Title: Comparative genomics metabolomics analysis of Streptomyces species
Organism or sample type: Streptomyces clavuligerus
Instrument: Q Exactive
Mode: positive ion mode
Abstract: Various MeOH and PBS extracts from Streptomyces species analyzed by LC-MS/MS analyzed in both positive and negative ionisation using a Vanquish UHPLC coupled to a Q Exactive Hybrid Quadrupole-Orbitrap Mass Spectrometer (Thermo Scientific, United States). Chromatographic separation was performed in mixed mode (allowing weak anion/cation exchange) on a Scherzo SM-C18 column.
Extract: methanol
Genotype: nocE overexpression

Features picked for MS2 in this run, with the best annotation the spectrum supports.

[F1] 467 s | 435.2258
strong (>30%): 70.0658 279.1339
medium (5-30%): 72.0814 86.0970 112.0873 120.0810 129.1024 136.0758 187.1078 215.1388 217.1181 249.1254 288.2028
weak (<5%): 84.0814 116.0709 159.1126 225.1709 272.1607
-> Likely formula C21H30N4O6 ([M+H]+, ion C21H31N4O6+).
Annotated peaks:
70.0658 = C4H8N+
72.0814 = C4H10N+
86.0970 = C5H12N+
112.0873 = C5H10N3+
116.0709 = C5H10NO2+
120.0810 = C8H10N+
129.1024 = C6H13N2O+
136.0758 = C8H10NO+
159.1126 = C7H15N2O2+
187.1078 = C8H15N2O3+
215.1388 = C10H19N2O3+
217.1181 = C9H17N2O4+
272.1607 = C12H22N3O4+
279.1339 = C14H19N2O4+

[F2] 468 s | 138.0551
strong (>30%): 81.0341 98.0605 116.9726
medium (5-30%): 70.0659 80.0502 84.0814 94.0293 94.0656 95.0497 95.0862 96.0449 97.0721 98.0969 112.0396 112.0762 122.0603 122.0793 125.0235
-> Ion formula C7H8NO2+; adduct and structure open.
Annotated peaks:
80.0502 = C5H6N+
81.0341 = C5H5O+
94.0293 = C5H4NO+
94.0656 = C6H8N+
95.0497 = C6H7O+
96.0449 = C5H6NO+
112.0396 = C5H6NO2+

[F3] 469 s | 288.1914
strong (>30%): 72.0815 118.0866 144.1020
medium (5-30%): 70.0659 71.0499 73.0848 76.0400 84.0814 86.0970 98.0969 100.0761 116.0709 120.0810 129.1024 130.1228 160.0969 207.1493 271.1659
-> Ion formula C13H26N3O4+; adduct and structure open.
Annotated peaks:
70.0659 = C4H8N+
71.0499 = C4H7O+
72.0815 = C4H10N+
76.0400 = C2H6NO2+
84.0814 = C5H10N+
86.0970 = C5H12N+
98.0969 = C6H12N+
100.0761 = C5H10NO+
116.0709 = C5H10NO2+
118.0866 = C5H12NO2+
120.0810 = C8H10N+
129.1024 = C6H13N2O+
130.1228 = C7H16NO+
144.1020 = C7H14NO2+
160.0969 = C7H14NO3+
207.1493 = C12H19N2O+
271.1659 = C13H23N2O4+

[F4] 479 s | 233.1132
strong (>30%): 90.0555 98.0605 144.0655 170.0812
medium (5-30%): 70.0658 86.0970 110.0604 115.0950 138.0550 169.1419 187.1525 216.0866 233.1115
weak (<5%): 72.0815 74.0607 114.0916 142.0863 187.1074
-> Likely formula C9H16N2O5 ([M+H]+, ion C9H17N2O5+). Class: Carboxylic acids and derivatives.
Possible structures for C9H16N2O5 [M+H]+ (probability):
CC(NC(=O)CCCC(N)C(=O)O)C(=O)O (in silico): 0.13
other: 0.87
Annotated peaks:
70.0658 = C4H8N+
86.0970 = C5H12N+
90.0555 = C3H8NO2+
98.0605 = C5H8NO+
110.0604 = C6H8NO+
138.0550 = C7H8NO2+
142.0863 = C7H12NO2+
144.0655 = C6H10NO3+
170.0812 = C8H12NO3+
187.1074 = C8H15N2O3+
216.0866 = C9H14NO5+
233.1115 = C9H17N2O5+ precursor

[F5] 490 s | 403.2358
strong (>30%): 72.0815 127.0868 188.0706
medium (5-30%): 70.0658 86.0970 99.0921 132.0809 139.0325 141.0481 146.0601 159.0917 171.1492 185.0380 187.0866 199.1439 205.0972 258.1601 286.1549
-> Likely formula C21H30N4O4 ([M+H]+, ion C21H31N4O4+).
Possible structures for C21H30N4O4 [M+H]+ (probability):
CC(C)C(N)C(=O)NC(Cc1c[nH]c2ccccc12)C(=O)NC(C(=O)O)C(C)C: 0.50
other: 0.50
Annotated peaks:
70.0658 = C4H8N+
72.0815 = C4H10N+
86.0970 = C5H12N+
99.0921 = C5H11N2+
127.0868 = C6H11N2O+
132.0809 = C9H10N+
146.0601 = C9H8NO+
159.0917 = C10H11N2+
171.1492 = C9H19N2O+
187.0866 = C11H11N2O+
188.0706 = C11H10NO2+
199.1439 = C10H19N2O2+
205.0972 = C11H13N2O2+
258.1601 = C15H20N3O+
286.1549 = C16H20N3O2+

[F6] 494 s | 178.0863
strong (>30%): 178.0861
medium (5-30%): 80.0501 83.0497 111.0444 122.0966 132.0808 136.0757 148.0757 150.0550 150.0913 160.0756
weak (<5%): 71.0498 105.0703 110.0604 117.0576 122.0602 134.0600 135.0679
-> Ion formula C10H12NO2+; adduct and structure open.
Annotated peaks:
71.0498 = C4H7O+
80.0501 = C5H6N+
83.0497 = C5H7O+
105.0703 = C8H9+
110.0604 = C6H8NO+
111.0444 = C6H7O2+
117.0576 = C8H7N+•
122.0602 = C7H8NO+
122.0966 = C8H12N+
132.0808 = C9H10N+
134.0600 = C8H8NO+
135.0679 = C8H9NO+•
136.0757 = C8H10NO+
148.0757 = C9H10NO+
150.0550 = C8H8NO2+
150.0913 = C9H12NO+
160.0756 = C10H10NO+
178.0861 = C10H12NO2+ precursor

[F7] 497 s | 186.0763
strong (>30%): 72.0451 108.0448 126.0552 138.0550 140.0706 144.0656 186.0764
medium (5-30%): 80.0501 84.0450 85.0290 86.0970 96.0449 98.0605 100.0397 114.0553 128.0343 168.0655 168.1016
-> Ion formula C8H12NO4+; adduct and structure open.
Annotated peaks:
72.0451 = C3H6NO+
80.0501 = C5H6N+
84.0450 = C4H6NO+
85.0290 = C4H5O2+
86.0970 = C5H12N+
96.0449 = C5H6NO+
98.0605 = C5H8NO+
100.0397 = C4H6NO2+
108.0448 = C6H6NO+
114.0553 = C5H8NO2+
126.0552 = C6H8NO2+
128.0343 = C5H6NO3+
138.0550 = C7H8NO2+
140.0706 = C7H10NO2+
144.0656 = C6H10NO3+
168.0655 = C8H10NO3+
186.0764 = C8H12NO4+ precursor

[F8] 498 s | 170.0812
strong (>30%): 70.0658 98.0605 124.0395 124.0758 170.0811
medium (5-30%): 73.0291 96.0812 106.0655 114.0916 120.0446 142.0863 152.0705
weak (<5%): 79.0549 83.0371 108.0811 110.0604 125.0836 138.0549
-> Ion formula C8H12NO3+; adduct and structure open.
Possible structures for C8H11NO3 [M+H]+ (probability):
CC1OC(=O)C2CCCN2C1=O: 0.13
other: 0.87
Annotated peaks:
70.0658 = C4H8N+
73.0291 = C3H5O2+
79.0549 = C6H7+
96.0812 = C6H10N+
98.0605 = C5H8NO+
106.0655 = C7H8N+
114.0916 = C6H12NO+
120.0446 = C7H6NO+
124.0395 = C6H6NO2+
124.0758 = C7H10NO+
142.0863 = C7H12NO2+
152.0705 = C8H10NO2+
170.0811 = C8H12NO3+ precursor

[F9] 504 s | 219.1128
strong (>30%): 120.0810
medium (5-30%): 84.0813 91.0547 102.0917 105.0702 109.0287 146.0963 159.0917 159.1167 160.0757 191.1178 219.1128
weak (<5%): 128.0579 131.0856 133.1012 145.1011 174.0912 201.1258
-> Likely formula C12H14N2O2 ([M+H]+, ion C12H15N2O2+). Class: Carboxylic acids and derivatives.
Possible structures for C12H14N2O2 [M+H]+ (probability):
Cyclo(L-Phe-Ala), CC1NC(=O)C(Cc2ccccc2)NC1=O: 0.11
other: 0.89
Annotated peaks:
84.0813 = C5H10N+
91.0547 = C7H7+
105.0702 = C8H9+
109.0287 = C6H5O2+
120.0810 = C8H10N+
131.0856 = C10H11+
133.1012 = C10H13+
146.0963 = C10H12N+
159.0917 = C10H11N2+
160.0757 = C10H10NO+
174.0912 = C11H12NO+
191.1178 = C11H15N2O+
219.1128 = C12H15N2O2+ precursor

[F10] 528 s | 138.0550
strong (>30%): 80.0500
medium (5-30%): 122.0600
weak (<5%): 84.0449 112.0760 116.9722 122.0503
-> Ion formula C7H8NO2+; adduct and structure open.
Annotated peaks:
80.0500 = C5H6N+

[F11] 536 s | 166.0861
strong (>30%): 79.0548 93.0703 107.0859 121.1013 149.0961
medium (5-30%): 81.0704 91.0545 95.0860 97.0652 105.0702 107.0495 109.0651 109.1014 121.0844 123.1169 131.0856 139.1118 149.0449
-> Ion formula C9H12NO2+; adduct and structure open.
Annotated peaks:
79.0548 = C6H7+
81.0704 = C6H9+
91.0545 = C7H7+
93.0703 = C7H9+
95.0860 = C7H11+
97.0652 = C6H9O+
105.0702 = C8H9+
107.0495 = C7H7O+
107.0859 = C8H11+
109.0651 = C7H9O+

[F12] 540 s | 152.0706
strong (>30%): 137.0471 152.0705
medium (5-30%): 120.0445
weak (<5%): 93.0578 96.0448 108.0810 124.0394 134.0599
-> Ion formula C8H10NO2+; adduct and structure open. Class: Benzene and substituted derivatives.
Annotated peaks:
120.0445 = C7H6NO+
137.0471 = C7H7NO2+•
152.0705 = C8H10NO2+ precursor

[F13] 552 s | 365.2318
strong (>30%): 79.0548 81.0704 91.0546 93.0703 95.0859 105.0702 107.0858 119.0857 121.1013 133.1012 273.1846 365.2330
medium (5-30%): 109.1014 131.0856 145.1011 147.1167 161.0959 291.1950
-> Ion formula C21H33O5+; adduct and structure open.
Annotated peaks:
79.0548 = C6H7+
81.0704 = C6H9+
91.0546 = C7H7+
93.0703 = C7H9+
95.0859 = C7H11+
105.0702 = C8H9+
107.0858 = C8H11+
109.1014 = C8H13+
119.0857 = C9H11+
121.1013 = C9H13+
131.0856 = C10H11+
133.1012 = C10H13+
145.1011 = C11H13+
147.1167 = C11H15+
161.0959 = C11H13O+
273.1846 = C18H25O2+
291.1950 = C18H27O3+
365.2330 = C21H33O5+ precursor

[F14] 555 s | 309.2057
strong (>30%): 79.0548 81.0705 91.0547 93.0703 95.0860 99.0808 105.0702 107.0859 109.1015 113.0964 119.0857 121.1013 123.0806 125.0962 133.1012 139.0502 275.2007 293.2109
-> Ion formula C18H29O4+; adduct and structure open.
Annotated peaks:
79.0548 = C6H7+
81.0705 = C6H9+
91.0547 = C7H7+
93.0703 = C7H9+
95.0860 = C7H11+
99.0808 = C6H11O+
105.0702 = C8H9+
107.0859 = C8H11+
109.1015 = C8H13+
113.0964 = C7H13O+
119.0857 = C9H11+
121.1013 = C9H13+
123.0806 = C8H11O+
125.0962 = C8H13O+
133.1012 = C10H13+

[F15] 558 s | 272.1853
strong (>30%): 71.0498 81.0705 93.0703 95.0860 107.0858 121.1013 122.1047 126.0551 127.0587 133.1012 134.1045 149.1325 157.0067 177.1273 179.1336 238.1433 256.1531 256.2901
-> Ion formula C14H26NO4+; adduct and structure open.
Annotated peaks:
71.0498 = C4H7O+
81.0705 = C6H9+
93.0703 = C7H9+
95.0860 = C7H11+
107.0858 = C8H11+
121.1013 = C9H13+
133.1012 = C10H13+
149.1325 = C11H17+
177.1273 = C12H17O+
238.1433 = C13H20NO3+

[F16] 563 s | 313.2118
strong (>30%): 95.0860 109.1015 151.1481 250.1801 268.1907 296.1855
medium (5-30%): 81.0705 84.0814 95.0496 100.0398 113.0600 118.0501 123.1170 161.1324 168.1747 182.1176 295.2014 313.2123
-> Ion formula C16H29N2O4+; adduct and structure open.
Annotated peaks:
81.0705 = C6H9+
84.0814 = C5H10N+
95.0496 = C6H7O+
95.0860 = C7H11+
100.0398 = C4H6NO2+
109.1015 = C8H13+
113.0600 = C6H9O2+
118.0501 = C4H8NO3+
123.1170 = C9H15+
151.1481 = C11H19+
161.1324 = C12H17+
168.1747 = C11H22N+
182.1176 = C10H16NO2+
250.1801 = C15H24NO2+
268.1907 = C15H26NO3+
295.2014 = C16H27N2O3+
296.1855 = C16H26NO4+
313.2123 = C16H29N2O4+ precursor

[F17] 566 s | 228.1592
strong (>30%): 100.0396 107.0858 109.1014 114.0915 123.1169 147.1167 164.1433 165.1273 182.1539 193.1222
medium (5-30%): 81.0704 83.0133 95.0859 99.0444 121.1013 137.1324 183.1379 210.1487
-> Ion formula C12H22NO3+; adduct and structure open.
Annotated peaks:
81.0704 = C6H9+
83.0133 = C4H3O2+
95.0859 = C7H11+
99.0444 = C5H7O2+
100.0396 = C4H6NO2+
107.0858 = C8H11+
109.1014 = C8H13+
114.0915 = C6H12NO+
121.1013 = C9H13+
123.1169 = C9H15+
137.1324 = C10H17+
147.1167 = C11H15+
164.1433 = C11H18N+
165.1273 = C11H17O+
182.1539 = C11H20NO+
183.1379 = C11H19O2+
193.1222 = C12H17O2+
210.1487 = C12H20NO2+

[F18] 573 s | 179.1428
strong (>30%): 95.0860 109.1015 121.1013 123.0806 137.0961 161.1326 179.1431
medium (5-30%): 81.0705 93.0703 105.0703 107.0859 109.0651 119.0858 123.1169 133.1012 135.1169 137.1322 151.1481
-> Ion formula C12H19O+; adduct and structure open.
Annotated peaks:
81.0705 = C6H9+
93.0703 = C7H9+
95.0860 = C7H11+
105.0703 = C8H9+
107.0859 = C8H11+
109.0651 = C7H9O+
109.1015 = C8H13+
119.0858 = C9H11+
121.1013 = C9H13+
123.0806 = C8H11O+
123.1169 = C9H15+
133.1012 = C10H13+
135.1169 = C10H15+
137.0961 = C9H13O+
137.1322 = C10H17+
151.1481 = C11H19+
161.1326 = C12H17+
179.1431 = C12H19O+ precursor

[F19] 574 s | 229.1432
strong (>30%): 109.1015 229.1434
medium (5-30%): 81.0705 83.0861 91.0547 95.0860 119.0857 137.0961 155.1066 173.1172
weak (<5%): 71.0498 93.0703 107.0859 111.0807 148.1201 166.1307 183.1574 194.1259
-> Likely formula C12H20O4 ([M+H]+, ion C12H21O4+).
Annotated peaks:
81.0705 = C6H9+
83.0861 = C6H11+
91.0547 = C7H7+
95.0860 = C7H11+
109.1015 = C8H13+
119.0857 = C9H11+
137.0961 = C9H13O+
155.1066 = C9H15O2+
173.1172 = C9H17O3+
229.1434 = C12H21O4+ precursor

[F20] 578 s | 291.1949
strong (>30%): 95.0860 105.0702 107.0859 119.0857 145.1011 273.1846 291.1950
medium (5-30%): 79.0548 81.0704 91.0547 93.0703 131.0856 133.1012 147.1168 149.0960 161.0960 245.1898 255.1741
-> Level 3: related to the [M+H-H2O]+ ion of FA 18:4+1O, CCC=CCC1C(=O)C=CC1CCCCCCCC(=O)O, with +O (+15.9949 Da). Ion formula C18H27O3+. Reads as an extra oxygen (hydroxylated or oxidized form). The scaffold is a hypothesis.
Annotated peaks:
79.0548 = C6H7+
81.0704 = C6H9+
91.0547 = C7H7+
93.0703 = C7H9+
95.0860 = C7H11+
105.0702 = C8H9+
107.0859 = C8H11+
119.0857 = C9H11+
131.0856 = C10H11+
133.1012 = C10H13+
145.1011 = C11H13+
147.1168 = C11H15+
149.0960 = C10H13O+
161.0960 = C11H13O+
255.1741 = C18H23O+
273.1846 = C18H25O2+
291.1950 = C18H27O3+ precursor

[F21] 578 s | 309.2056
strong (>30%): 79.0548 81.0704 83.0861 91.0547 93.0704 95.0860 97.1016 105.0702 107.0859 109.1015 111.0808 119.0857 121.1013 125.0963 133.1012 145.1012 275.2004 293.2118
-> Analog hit: FA 18:3;O2 | [M+H-H2O]+ | delta +15.9949 | +O. Ion formula C18H29O4+. Suggests an extra oxygen (hydroxylated or oxidized form). The link is tentative.
Annotated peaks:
79.0548 = C6H7+
81.0704 = C6H9+
83.0861 = C6H11+
91.0547 = C7H7+
93.0704 = C7H9+
95.0860 = C7H11+
97.1016 = C7H13+
105.0702 = C8H9+
107.0859 = C8H11+
109.1015 = C8H13+
111.0808 = C7H11O+
119.0857 = C9H11+
121.1013 = C9H13+
125.0963 = C8H13O+
133.1012 = C10H13+
145.1012 = C11H13+

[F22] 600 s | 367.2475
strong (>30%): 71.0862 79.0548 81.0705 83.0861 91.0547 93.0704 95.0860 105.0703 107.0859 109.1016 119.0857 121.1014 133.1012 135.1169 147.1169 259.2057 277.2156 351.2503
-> Ion formula C21H35O5+; adduct and structure open.
Annotated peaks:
71.0862 = C5H11+
79.0548 = C6H7+
81.0705 = C6H9+
83.0861 = C6H11+
91.0547 = C7H7+
93.0704 = C7H9+
95.0860 = C7H11+
105.0703 = C8H9+
107.0859 = C8H11+
109.1016 = C8H13+
119.0857 = C9H11+
121.1014 = C9H13+
133.1012 = C10H13+
135.1169 = C10H15+
147.1169 = C11H15+
259.2057 = C18H27O+
277.2156 = C18H29O2+

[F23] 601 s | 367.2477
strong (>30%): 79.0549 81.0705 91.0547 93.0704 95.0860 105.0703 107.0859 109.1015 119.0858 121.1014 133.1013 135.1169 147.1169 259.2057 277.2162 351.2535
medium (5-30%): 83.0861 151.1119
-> Ion formula C21H35O5+; adduct and structure open.
Annotated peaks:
79.0549 = C6H7+
81.0705 = C6H9+
83.0861 = C6H11+
91.0547 = C7H7+
93.0704 = C7H9+
95.0860 = C7H11+
105.0703 = C8H9+
107.0859 = C8H11+
109.1015 = C8H13+
119.0858 = C9H11+
121.1014 = C9H13+
133.1013 = C10H13+
135.1169 = C10H15+
147.1169 = C11H15+
151.1119 = C10H15O+
259.2057 = C18H27O+
277.2162 = C18H29O2+

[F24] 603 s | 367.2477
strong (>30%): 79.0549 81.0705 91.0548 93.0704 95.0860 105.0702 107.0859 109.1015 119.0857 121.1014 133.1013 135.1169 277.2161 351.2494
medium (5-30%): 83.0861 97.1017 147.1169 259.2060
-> Ion formula C21H35O5+; adduct and structure open.
Annotated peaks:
79.0549 = C6H7+
81.0705 = C6H9+
83.0861 = C6H11+
91.0548 = C7H7+
93.0704 = C7H9+
95.0860 = C7H11+
97.1017 = C7H13+
105.0702 = C8H9+
107.0859 = C8H11+
109.1015 = C8H13+
119.0857 = C9H11+
121.1014 = C9H13+
133.1013 = C10H13+
135.1169 = C10H15+
147.1169 = C11H15+
259.2060 = C18H27O+
277.2161 = C18H29O2+

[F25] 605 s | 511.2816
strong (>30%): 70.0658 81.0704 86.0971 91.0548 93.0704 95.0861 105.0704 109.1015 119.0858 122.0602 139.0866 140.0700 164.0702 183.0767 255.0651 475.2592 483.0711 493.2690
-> Likely formula C29H38N2O6 ([M+H]+, ion C29H39N2O6+).
Annotated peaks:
70.0658 = C4H8N+
81.0704 = C6H9+
86.0971 = C5H12N+
91.0548 = C7H7+
93.0704 = C7H9+
95.0861 = C7H11+
105.0704 = C8H9+
109.1015 = C8H13+
119.0858 = C9H11+
122.0602 = C7H8NO+
139.0866 = C7H11N2O+
140.0700 = C7H10NO2+
164.0702 = C9H10NO2+
183.0767 = C8H11N2O3+
255.0651 = C15H11O4+
475.2592 = C29H35N2O4+
493.2690 = C29H37N2O5+

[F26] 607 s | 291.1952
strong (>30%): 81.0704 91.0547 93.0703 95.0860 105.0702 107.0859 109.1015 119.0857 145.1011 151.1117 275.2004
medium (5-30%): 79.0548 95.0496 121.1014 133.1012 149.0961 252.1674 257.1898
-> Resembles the [M+H-2H2O]+ spectrum of FA 18:2;O3 (m/z 293.2111); the precursor differs by -H2. Ion formula C18H27O3+. Treat the relationship as a lead only.
Annotated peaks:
79.0548 = C6H7+
81.0704 = C6H9+
91.0547 = C7H7+
93.0703 = C7H9+
95.0496 = C6H7O+
95.0860 = C7H11+
105.0702 = C8H9+
107.0859 = C8H11+
109.1015 = C8H13+
119.0857 = C9H11+
121.1014 = C9H13+
133.1012 = C10H13+
145.1011 = C11H13+
149.0961 = C10H13O+
151.1117 = C10H15O+

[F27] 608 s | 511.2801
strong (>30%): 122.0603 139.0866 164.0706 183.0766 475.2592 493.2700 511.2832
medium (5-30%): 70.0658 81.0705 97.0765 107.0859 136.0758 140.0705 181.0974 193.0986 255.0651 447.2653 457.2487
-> Level 3: related to the [M+H]+ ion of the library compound, CC(=O)C1C(C)CC2C1C=CC1C3CC=CC(=O)NCCCc4[nH]c(O)c(c4O)C(=O)C=CC3CC12, with +H2O (+18.0106 Da). That gives C29H39N2O6+. Suggests water added: a hydrated form, or a less dehydrated ion of the same compound. The link is tentative.
Annotated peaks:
70.0658 = C4H8N+
97.0765 = C5H9N2+
107.0859 = C8H11+
122.0603 = C7H8NO+
139.0866 = C7H11N2O+
140.0705 = C7H10NO2+
164.0706 = C9H10NO2+
181.0974 = C9H13N2O2+
183.0766 = C8H11N2O3+
447.2653 = C28H35N2O3+
457.2487 = C29H33N2O3+
475.2592 = C29H35N2O4+
493.2700 = C29H37N2O5+
511.2832 = C29H39N2O6+ precursor

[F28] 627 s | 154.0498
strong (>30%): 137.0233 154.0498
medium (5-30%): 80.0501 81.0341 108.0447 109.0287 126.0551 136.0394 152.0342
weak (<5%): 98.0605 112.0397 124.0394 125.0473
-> Likely formula C7H7NO3 ([M+H]+, ion C7H8NO3+).
Annotated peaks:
80.0501 = C5H6N+
81.0341 = C5H5O+
98.0605 = C5H8NO+
108.0447 = C6H6NO+
109.0287 = C6H5O2+
126.0551 = C6H8NO2+
136.0394 = C7H6NO2+
137.0233 = C7H5O3+
154.0498 = C7H8NO3+ precursor

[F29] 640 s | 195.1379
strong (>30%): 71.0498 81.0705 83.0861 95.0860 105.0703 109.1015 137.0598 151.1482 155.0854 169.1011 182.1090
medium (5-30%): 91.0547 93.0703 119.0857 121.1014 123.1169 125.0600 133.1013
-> Ion formula C12H19O2+; adduct and structure open.
Annotated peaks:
71.0498 = C4H7O+
81.0705 = C6H9+
83.0861 = C6H11+
91.0547 = C7H7+
93.0703 = C7H9+
95.0860 = C7H11+
105.0703 = C8H9+
109.1015 = C8H13+
119.0857 = C9H11+
121.1014 = C9H13+
123.1169 = C9H15+
125.0600 = C7H9O2+
133.1013 = C10H13+
137.0598 = C8H9O2+
151.1482 = C11H19+
